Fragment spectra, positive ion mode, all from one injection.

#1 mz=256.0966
High, over 50%: 228.1017 [C14H14NO2+ (CO lost)] | Mid, 10 to 50%: 182.0964 [C13H12N+ (C2H2O3 lost)] 210.0912 [C14H12NO+ (CH2O2 lost)] | Low, up to 10%: 256.0967 [C15H14NO3+ precursor]
-> Likely formula C15H13NO3 ([M+H]+, ion C15H14NO3+). (p = 0.79). RT = 722 s.
Candidates for C15H13NO3 [M+H]+, with the chance of each: O=Cc1ccc2n1C(Cc1ccccc1)C(=O)OC2, p=31%; other, p=69%

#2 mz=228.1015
High, over 50%: 228.1016 [C14H14NO2+ precursor] | Mid, 10 to 50%: 182.0964 [C13H12N+ (CH2O2 lost)] | Low, up to 10%: 92.0793 165.0696 [C13H9+ (CH5NO2 lost)] 200.1064
-> Composition C14H14NO2+; not identified further. (p = 1.00). RT = 724 s

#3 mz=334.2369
High, over 50%: 158.1175 [C8H16NO2+] | Mid, 10 to 50%: 118.0863 [C5H12NO2+] 119.0854 [C9H11+] 334.2378 [C20H32NO3+ precursor] | Low, up to 10%: 92.0790 100.0756 [C5H10NO+] 101.0597 [C5H9O2+] 140.1063
-> Composition C20H32NO3+; not identified further. (p = 1.00). RT = 726 s

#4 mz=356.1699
High, over 50%: 126.0913 [C7H12NO+] | Mid, 10 to 50%: 171.0649 [C8H11O4+] 186.1125 [C9H16NO3+] 213.0753 [C10H13O5+] 296.1492 [C15H22NO5+ (C2H4O2 lost)] 356.1711 [C17H26NO7+ precursor] | Low, up to 10%: 52.9935 55.0546 83.0855 [C6H11+] 85.9220 129.0541 153.0552 179.8823 179.9003 180.0999 314.1593 [C15H24NO6+ (C2H2O lost)] 338.1582
-> Composition C17H26NO7+; not identified further. (p = 0.94). RT = 727 s

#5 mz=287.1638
High, over 50%: 241.1585 [C17H21O+ (CH2O2 lost)] 269.1536 [C18H21O2+ (H2O lost)] 287.1640 [C18H23O3+ precursor] | Mid, 10 to 50%: 133.0648 [C9H9O+] 167.0338 199.1480 [C15H19+ (C3H4O3 lost)] 223.1479 [C17H19+ (CH2O2 + H2O lost)] | Low, up to 10%: 81.0699 [C6H9+] 92.0830 145.1017 [C11H13+] 147.1167 [C11H15+] 169.1006 [C13H13+] 183.1174 [C14H15+] 191.1069 [C12H15O2+ (C6H8O lost)] 197.1315 [C15H17+ (C3H6O3 lost)] 213.1642 [C16H21+ (C2H2O3 lost)] 225.1656 227.1432 [C16H19O+ (C2H4O2 lost)] 241.1214 [C16H17O2+ (C2H6O lost)] 245.1543 [C16H21O2+ (C2H2O lost)] 251.1433 [C18H19O+ (2 H2O lost)] 269.1895
-> Composition C18H23O3+; not identified further. (p = 0.99). RT = 731 s

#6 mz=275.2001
High, over 50%: 275.1997 [C18H27O2+ precursor] | Mid, 10 to 50%: 133.1009 [C10H13+] | Low, up to 10%: 55.0545 [C4H7+] 65.9156 81.0699 [C6H9+] 95.0854 [C7H11+] 105.0700 [C8H9+] 107.0852 [C8H11+] 116.8919 119.0854 [C9H11+] 121.1006 [C9H13+] 135.0803 [C9H11O+] 147.1163 [C11H15+] 149.0957 [C10H13O+] 159.1165 [C12H15+] 161.1325 [C12H17+] 173.1321 [C13H17+] 257.1276 257.1524 257.1892 [C18H25O+ (H2O lost)]
-> Composition C18H27O2+; not identified further. (p = 1.00). RT = 731 s

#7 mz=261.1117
High, over 50%: 149.0596 [C9H9O2+] | Mid, 10 to 50%: 105.0698 [C8H9+] 261.1110 [C15H17O4+ precursor] | Low, up to 10%: 113.0595 [C6H9O2+] 121.0646 131.0491 [C9H7O+] 132.0569 243.1012 [C15H15O3+ (H2O lost)]
-> Composition C15H17O4+; not identified further. Class: Prenol lipids. (p = 1.00). RT = 733 s

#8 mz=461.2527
High, over 50%: 99.0440 [C5H7O2+] 247.1689 [C16H23O2+] | Mid, 10 to 50%: 71.0492 [C4H7O+] 183.1166 [C14H15+] 187.1477 [C14H19+] 205.1224 [C13H17O2+] 207.1375 [C13H19O2+] 225.1273 [C16H17O+] 229.1582 [C16H21O+] 361.2162 [C25H29O2+] 379.2270 [C25H31O3+ (CH6O4 lost)] 389.2101 [C26H29O3+ (H8O4 lost)] 397.2368 [C25H33O4+ (CH2O2 + H2O lost)] 407.2212 [C26H31O4+ (3 H2O lost)] 425.2318 [C26H33O5+ (2 H2O lost)] 443.2414 [C26H35O6+ (H2O lost)] 461.2512 [C26H37O7+ precursor] | Low, up to 10%: 159.1166 [C12H15+] 201.1270 [C14H17O+] 239.1426 [C17H19O+] 327.1951 [C21H27O3+] 345.2060 [C21H29O4+]
-> Composition C26H37O7+; not identified further. (p = 0.93). RT = 733 s

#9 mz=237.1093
High, over 50%: 237.1097 [C11H18NaO4+ precursor] | Mid, 10 to 50%: 125.0595 [C7H9O2+] 219.0997 [C11H16NaO3+ (H2O lost)] | Low, up to 10%: 83.0853 [C6H11+] 93.1155 95.0858 [C7H11+] 96.9896 [C2H2NaO3+] 112.0754 121.0649 [C8H9O+] 121.1007 [C9H13+] 163.1099 [C9H16NaO+ (C2H2O3 lost)] 191.1445 201.1290 219.1387 219.2131
-> Likely formula C11H18O4 ([M+Na]+, ion C11H18NaO4+). (p = 0.99). RT = 733 s

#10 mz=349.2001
High, over 50%: 303.1951 [C19H27O3+ (CH2O2 lost)] 349.2008 [C20H29O5+ precursor] | Mid, 10 to 50%: 257.1896 [C18H25O+ (C2H4O4 lost)] 285.1848 [C19H25O2+ (CH2O2 + H2O lost)] 331.1902 [C20H27O4+ (H2O lost)] | Low, up to 10%: 148.0761 153.0917 [C9H13O2+] 207.1026 239.1799 [C18H23+] 273.1602
-> Likely formula C20H28O5 ([M+H]+, ion C20H29O5+). (p = 0.96). RT = 734 s.
Candidates for C20H28O5 [M+H]+, with the chance of each: Gibberellin A53, C=C1CC23CC1(O)CCC2C1(C)CCCC(C)(C(=O)O)C1C3C(=O)O, p=14%; C=C1C(=O)OC23CCC4C(C)(C(=O)O)CCCC4(C)C2CCC1(O)C3, p=9%; other, p=77%

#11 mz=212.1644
High, over 50%: 166.1589 [C11H20N+ (CH2O2 lost)] 212.1644 [C12H22NO2+ precursor] | Mid, 10 to 50%: 83.0854 [C6H11+] 149.1325 [C11H17+ (CH5NO2 lost)] 167.1429 [C11H19O+ (CH3NO lost)] 184.1696 [C11H22NO+ (CO lost)] | Low, up to 10%: 67.0543 [C5H7+] 69.0699 [C5H9+] 81.0699 [C6H9+] 93.0699 [C7H9+] 95.0853 [C7H11+] 97.0647 [C6H9O+] 100.0756 [C5H10NO+] 107.0856 [C8H11+] 109.1010 [C8H13+] 111.0804 [C7H11O+] 114.0911 [C6H12NO+ (C6H10O lost)] 121.1011 [C9H13+ (C3H9NO2 lost)] 125.1324 [C9H17+ (C3H5NO2 lost)] 159.1170 [C12H15+ (2 H2O + NH3 lost)] 177.1274 [C12H17O+ (H2O + NH3 lost)] 194.1539 [C12H20NO+ (H2O lost)]
-> Composition C12H22NO2+; not identified further. (p = 1.00). RT = 734 s.
Candidates, with the chance of each: azacyclotridecane-2,13-dione, O=C1CCCCCCCCCCC(=O)N1 as [M+H]+, p=16%; 12-amino-12-oxododecanoic acid, NC(=O)CCCCCCCCCCC(=O)O as [M+H-H2O]+ (in silico), p=9%; other, p=75%

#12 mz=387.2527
High, over 50%: 387.2529 [C24H35O4+ precursor] | Mid, 10 to 50%: 99.0441 [C5H7O2+] 273.1846 [C18H25O2+] 286.1927 [C19H26O2+•] 287.2003 [C19H27O2+] 333.2213 [C24H29O+ (3 H2O lost)] 351.2314 [C24H31O2+ (2 H2O lost)] 369.2419 [C24H33O3+ (H2O lost)] | Low, up to 10%: 133.1012 [C10H13+] 145.1012 [C11H13+] 173.1331 [C13H17+] 193.1225 [C12H17O2+] 207.1376 [C13H19O2+] 209.1325 [C16H17+] 213.1276 [C15H17O+] 213.1631 [C16H21+] 217.1228 [C14H17O2+] 227.1425 [C16H19O+] 245.1541 [C16H21O2+] 315.2102 [C24H27+ (H8O4 lost)] 323.2362 [C23H31O+ (CH2O2 + H2O lost)] 327.2306 [C22H31O2+ (C2H4O2 lost)]
-> Composition C24H35O4+; not identified further. (p = 0.99). RT = 736 s

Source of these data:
Organism or sample type: Homo sapiens
Treatment: vegan diet
Material: stool
Method: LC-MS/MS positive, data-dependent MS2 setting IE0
Extract: wet
Project: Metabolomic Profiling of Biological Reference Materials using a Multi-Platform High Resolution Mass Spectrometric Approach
